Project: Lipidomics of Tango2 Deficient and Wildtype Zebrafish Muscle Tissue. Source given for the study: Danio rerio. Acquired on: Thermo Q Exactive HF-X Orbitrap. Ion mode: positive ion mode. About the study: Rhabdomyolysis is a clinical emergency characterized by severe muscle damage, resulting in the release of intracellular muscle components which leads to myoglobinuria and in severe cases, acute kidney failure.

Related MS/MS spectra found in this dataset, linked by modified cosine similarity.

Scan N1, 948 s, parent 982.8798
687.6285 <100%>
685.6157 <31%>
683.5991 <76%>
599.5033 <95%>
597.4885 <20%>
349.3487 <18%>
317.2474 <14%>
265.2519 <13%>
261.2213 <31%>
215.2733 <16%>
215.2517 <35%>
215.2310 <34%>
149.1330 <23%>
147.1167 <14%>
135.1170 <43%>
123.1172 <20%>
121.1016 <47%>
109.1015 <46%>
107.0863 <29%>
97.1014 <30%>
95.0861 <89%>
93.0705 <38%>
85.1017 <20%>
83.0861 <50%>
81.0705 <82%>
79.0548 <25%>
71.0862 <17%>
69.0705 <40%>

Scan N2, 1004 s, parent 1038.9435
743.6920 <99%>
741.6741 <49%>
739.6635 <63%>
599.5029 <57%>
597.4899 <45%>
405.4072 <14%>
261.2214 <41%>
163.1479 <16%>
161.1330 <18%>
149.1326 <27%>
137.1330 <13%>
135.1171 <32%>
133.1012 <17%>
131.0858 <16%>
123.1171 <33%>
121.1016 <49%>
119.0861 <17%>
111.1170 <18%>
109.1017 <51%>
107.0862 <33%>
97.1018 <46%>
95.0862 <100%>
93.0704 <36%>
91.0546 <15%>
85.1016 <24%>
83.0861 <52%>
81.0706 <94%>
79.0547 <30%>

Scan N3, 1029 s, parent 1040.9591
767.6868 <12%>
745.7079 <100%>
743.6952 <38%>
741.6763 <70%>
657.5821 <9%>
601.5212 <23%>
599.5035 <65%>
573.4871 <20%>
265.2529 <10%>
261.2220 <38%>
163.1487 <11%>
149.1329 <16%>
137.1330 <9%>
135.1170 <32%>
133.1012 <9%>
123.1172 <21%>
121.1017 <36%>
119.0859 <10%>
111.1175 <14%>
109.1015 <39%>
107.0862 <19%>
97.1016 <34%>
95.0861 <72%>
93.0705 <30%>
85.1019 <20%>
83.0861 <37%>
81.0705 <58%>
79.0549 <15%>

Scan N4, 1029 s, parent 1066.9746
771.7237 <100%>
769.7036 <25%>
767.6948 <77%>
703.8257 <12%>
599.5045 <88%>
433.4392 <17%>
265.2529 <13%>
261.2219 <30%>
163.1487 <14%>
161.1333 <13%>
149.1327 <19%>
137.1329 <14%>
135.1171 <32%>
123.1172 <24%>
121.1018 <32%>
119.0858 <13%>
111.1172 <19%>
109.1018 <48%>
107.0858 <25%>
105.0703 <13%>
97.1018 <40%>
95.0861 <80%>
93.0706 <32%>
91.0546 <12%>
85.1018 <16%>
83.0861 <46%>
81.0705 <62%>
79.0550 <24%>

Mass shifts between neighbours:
N4 = N3 +C2H2 (26.0155)
N4 = N1 +C6H12 (84.0948)
N4 = N2 +C2H4 (28.0311)

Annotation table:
N4: Ion C69H128NO6+, likely [M+NH4]+ of C69H124O6; structure open. Likely class: Glycerolipids.
N3: Fragments: 745.7079 C49H93O4+, 741.6763 C49H89O4+, 261.2220 C18H29O+, 109.1015 C8H13+, 95.0861 C7H11+, 81.0705 C6H9+. Ion C67H126NO6+, likely [M+NH4]+ of C67H122O6; structure open. Estimated probability 0.98.
N1: triacylglycerol; TG 60:5; C63H112O6; [M+NH4]+.
N2: Ion C67H124NO6+, likely [M+NH4]+ of C67H120O6; structure open.
